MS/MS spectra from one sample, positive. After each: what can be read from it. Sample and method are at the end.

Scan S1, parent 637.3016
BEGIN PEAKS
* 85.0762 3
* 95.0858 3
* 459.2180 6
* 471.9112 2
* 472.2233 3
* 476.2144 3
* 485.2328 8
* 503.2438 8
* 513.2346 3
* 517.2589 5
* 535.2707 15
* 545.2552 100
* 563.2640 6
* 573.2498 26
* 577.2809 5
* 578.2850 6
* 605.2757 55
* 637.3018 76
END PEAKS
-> Ion C37H41N4O6+, likely [M+H]+ of C37H40N4O6; structure open. Class: Tetrapyrroles and derivatives. (p = 0.99). Eluted at 710 s.
Ranked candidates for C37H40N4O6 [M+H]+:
C=Cc1c(C)c2cc3nc(c(CC(=O)OC)c4nc(cc5[nH]c(cc1[nH]2)c(C)c5CC)C(C)=C4C(=O)OC)C(=CCC(=O)OC)C3C 0.26
C=Cc1c(C)c2cc3nc(c(CCC(=O)OC)c4nc(cc5[nH]c(cc1[nH]2)c(C)c5CC)C(C)=C4C(=O)OC)C(CCC(=O)O)=C3C 0.03
not listed 0.71
Peak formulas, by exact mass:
535.2707 C33H35N4O3+
545.2552 C34H33N4O3+
563.2640 C34H35N4O4+
573.2498 C35H33N4O4+
577.2809 C35H37N4O4+
605.2757 C36H37N4O5+
637.3018 precursor

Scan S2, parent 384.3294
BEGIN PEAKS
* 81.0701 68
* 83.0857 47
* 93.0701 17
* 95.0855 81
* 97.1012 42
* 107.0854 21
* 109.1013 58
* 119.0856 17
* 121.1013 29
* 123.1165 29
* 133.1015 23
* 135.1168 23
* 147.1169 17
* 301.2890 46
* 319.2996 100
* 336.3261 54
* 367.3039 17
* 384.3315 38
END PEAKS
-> Ion C23H46NOS+, likely [M+H]+ of C23H45NOS; structure open. (p = 0.85). Eluted at 721 s.
Peak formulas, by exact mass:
81.0701 C6H9+
83.0857 C6H11+
93.0701 C7H9+
95.0855 C7H11+
97.1012 C7H13+
107.0854 C8H11+
109.1013 C8H13+
119.0856 C9H11+
121.1013 C9H13+
123.1165 C9H15+
133.1015 C10H13+
135.1168 C10H15+
147.1169 C11H15+
301.2890 C22H37+
319.2996 C22H39O+
336.3261 C22H42NO+
367.3039 C23H43OS+
384.3315 precursor

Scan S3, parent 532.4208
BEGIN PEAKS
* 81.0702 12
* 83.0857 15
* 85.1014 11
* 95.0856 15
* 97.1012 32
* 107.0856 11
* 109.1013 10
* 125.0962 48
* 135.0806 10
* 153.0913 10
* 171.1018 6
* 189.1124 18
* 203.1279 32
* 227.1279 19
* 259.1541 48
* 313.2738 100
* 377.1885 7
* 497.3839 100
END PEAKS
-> Ion formula probably C29H58NO7+. Eluted at 715 s.
Peak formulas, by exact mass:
81.0702 C6H9+
83.0857 C6H11+
85.1014 C6H13+
95.0856 C7H11+
97.1012 C7H13+
107.0856 C8H11+
109.1013 C8H13+
125.0962 C8H13O+
135.0806 C9H11O+
153.0913 C9H13O2+
171.1018 C9H15O3+
189.1124 C9H17O4+
203.1279 C10H19O4+
227.1279 C12H19O4+
259.1541 C13H23O5+
313.2738 C19H37O3+
497.3839 C29H53O6+

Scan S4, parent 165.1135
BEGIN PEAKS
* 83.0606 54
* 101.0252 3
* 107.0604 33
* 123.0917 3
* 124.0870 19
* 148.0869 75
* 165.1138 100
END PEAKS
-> Ion formula C8H13N4+; adduct and structure open. (p = 1.00). Eluted at 787 s.
Peak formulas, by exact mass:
83.0606 C4H7N2+
107.0604 C6H7N2+
123.0917 C7H11N2+
124.0870 C6H10N3+
148.0869 C8H10N3+
165.1138 precursor

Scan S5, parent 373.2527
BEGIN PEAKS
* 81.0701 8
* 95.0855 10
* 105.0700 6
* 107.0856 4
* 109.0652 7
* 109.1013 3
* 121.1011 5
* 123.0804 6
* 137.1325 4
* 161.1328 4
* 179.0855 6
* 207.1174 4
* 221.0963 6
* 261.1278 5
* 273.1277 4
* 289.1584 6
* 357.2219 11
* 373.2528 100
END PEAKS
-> Precursor ion composition C27H33O+; no structure assigned. Eluted at 709 s.
Peak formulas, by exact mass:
81.0701 C6H9+
95.0855 C7H11+
105.0700 C8H9+
107.0856 C8H11+
109.0652 C7H9O+
109.1013 C8H13+
121.1011 C9H13+
123.0804 C8H11O+
137.1325 C10H17+
161.1328 C12H17+
179.0855 C14H11+
207.1174 C16H15+
221.0963 C16H13O+
261.1278 C19H17O+
273.1277 C20H17O+
289.1584 C21H21O+
357.2219 C26H29O+
373.2528 precursor

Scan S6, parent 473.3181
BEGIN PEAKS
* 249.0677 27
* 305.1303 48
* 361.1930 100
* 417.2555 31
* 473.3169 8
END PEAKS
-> Ion C29H46O3P+, likely [M+H]+ of C29H45O3P; structure open. Class: Benzene and substituted derivatives. (p = 0.93). Eluted at 712 s.
Ranked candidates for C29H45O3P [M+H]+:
CC(C)(C)c1ccc(OP(C)(=O)Oc2ccc(C(C)(C)C)cc2C(C)(C)C)c(C(C)(C)C)c1 0.25
bis(2,4-ditert-butylphenyl) methyl phosphite, COP(Oc1ccc(C(C)(C)C)cc1C(C)(C)C)Oc1ccc(C(C)(C)C)cc1C(C)(C)C 0.14
Cc1cc(C(C)(C)C)c(OP(O)Oc2ccc(C(C)(C)C)cc2C(C)(C)C)c(C(C)(C)C)c1 0.11
not listed 0.50
Peak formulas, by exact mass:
249.0677 C13H14O3P+
305.1303 C17H22O3P+
361.1930 C21H30O3P+
417.2555 C25H38O3P+
473.3169 precursor

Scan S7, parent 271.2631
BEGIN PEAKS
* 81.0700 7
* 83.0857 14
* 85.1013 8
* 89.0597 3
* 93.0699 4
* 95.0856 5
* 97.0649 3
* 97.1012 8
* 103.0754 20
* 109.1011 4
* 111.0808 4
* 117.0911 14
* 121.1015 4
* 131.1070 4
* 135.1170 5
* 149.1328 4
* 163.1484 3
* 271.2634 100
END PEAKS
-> Ion C17H35O2+, likely [M+H]+ of C17H34O2; structure open. (p = 0.99). Eluted at 734 s.
Peak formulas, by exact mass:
81.0700 C6H9+
83.0857 C6H11+
85.1013 C6H13+
93.0699 C7H9+
95.0856 C7H11+
97.0649 C6H9O+
97.1012 C7H13+
103.0754 C5H11O2+
109.1011 C8H13+
111.0808 C7H11O+
117.0911 C6H13O2+
121.1015 C9H13+
131.1070 C7H15O2+
135.1170 C10H15+
149.1328 C11H17+
271.2634 precursor

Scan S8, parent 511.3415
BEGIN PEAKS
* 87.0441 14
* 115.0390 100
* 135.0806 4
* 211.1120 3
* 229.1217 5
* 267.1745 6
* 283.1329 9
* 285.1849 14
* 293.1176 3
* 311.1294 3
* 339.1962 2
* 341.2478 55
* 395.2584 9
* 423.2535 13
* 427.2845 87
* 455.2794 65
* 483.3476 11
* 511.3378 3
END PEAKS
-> Ion formula C32H47O5+; adduct and structure open. Class: Benzene and substituted derivatives. (p = 0.93). Eluted at 704 s.
Peak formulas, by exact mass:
87.0441 C4H7O2+
115.0390 C5H7O3+
135.0806 C9H11O+
229.1217 C15H17O2+
267.1745 C19H23O+
283.1329 C18H19O3+
285.1849 C19H25O2+
341.2478 C23H33O2+
395.2584 C26H35O3+
423.2535 C27H35O4+
427.2845 C27H39O4+
455.2794 C28H39O5+
483.3476 C31H47O4+
511.3378 precursor

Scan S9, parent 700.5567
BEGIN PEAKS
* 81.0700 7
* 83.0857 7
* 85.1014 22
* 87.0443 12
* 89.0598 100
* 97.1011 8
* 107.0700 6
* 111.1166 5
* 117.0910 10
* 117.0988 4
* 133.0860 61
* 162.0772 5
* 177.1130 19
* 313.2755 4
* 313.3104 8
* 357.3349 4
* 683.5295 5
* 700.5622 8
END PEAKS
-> Ion C36H78NO11+, likely [M+NH4]+ of C36H74O11; structure open. Class: Organooxygen compounds. (p = 0.96). Eluted at 711 s.
Ranked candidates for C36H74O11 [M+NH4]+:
CCCCCCCCCCCCCCCCOCCOCCOCCOCCOCCOCCOCCOCCOCCOCCO 0.50
not listed 0.50
Peak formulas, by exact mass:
81.0700 C6H9+
83.0857 C6H11+
85.1014 C6H13+
87.0443 C4H7O2+
89.0598 C4H9O2+
97.1011 C7H13+
107.0700 C4H11O3+
111.1166 C8H15+
117.0910 C6H13O2+
133.0860 C6H13O3+
162.0772 C6H12NO4+
177.1130 C8H17O4+
313.3104 C20H41O2+
683.5295 C36H75O11+
700.5622 precursor

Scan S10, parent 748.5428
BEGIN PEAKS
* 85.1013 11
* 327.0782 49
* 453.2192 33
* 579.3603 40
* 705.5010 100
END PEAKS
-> No confident match or formula. Eluted at 747 s.

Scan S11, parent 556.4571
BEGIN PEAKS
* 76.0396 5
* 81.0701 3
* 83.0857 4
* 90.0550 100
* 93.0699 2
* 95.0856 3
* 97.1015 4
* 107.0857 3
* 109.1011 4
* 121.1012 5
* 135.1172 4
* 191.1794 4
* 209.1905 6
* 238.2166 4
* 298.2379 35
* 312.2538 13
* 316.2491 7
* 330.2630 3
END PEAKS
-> Ion formula C32H62NO6+; adduct and structure open. Class: Carboxylic acids and derivatives. (p = 0.97). Eluted at 769 s.
Peak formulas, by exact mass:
76.0396 C2H6NO2+
90.0550 C3H8NO2+
97.1015 C7H13+
121.1012 C9H13+
135.1172 C10H15+
209.1905 C14H25O+
238.2166 C15H28NO+
298.2379 C17H32NO3+
312.2538 C18H34NO3+
316.2491 C17H34NO4+

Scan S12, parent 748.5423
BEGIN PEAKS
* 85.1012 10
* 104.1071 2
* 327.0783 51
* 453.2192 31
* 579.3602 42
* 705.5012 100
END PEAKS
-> Not annotated. Eluted at 741 s.

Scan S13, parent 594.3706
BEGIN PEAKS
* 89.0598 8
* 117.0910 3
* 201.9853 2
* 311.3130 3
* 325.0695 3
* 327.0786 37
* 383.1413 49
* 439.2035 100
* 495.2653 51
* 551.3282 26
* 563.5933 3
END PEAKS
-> Not annotated. Eluted at 757 s.

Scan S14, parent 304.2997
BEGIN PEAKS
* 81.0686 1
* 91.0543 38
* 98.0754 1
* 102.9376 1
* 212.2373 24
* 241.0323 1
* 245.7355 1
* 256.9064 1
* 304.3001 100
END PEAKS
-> [M]+ of C21H38N: Benzododecinium, CCCCCCCCCCCC[N+](C)(C)Cc1ccccc1, or an isomer much like it. Class: Benzene and substituted derivatives. (p = 0.96). Eluted at 728 s.
Ranked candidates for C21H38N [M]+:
Benzododecinium, CCCCCCCCCCCC[N+](C)(C)Cc1ccccc1 0.49
not listed 0.51
Peak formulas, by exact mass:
91.0543 C7H7+
212.2373 C14H30N+
304.3001 precursor

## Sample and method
Source given for the study: environmental samples
Acquired on: Q Exactive
Sample: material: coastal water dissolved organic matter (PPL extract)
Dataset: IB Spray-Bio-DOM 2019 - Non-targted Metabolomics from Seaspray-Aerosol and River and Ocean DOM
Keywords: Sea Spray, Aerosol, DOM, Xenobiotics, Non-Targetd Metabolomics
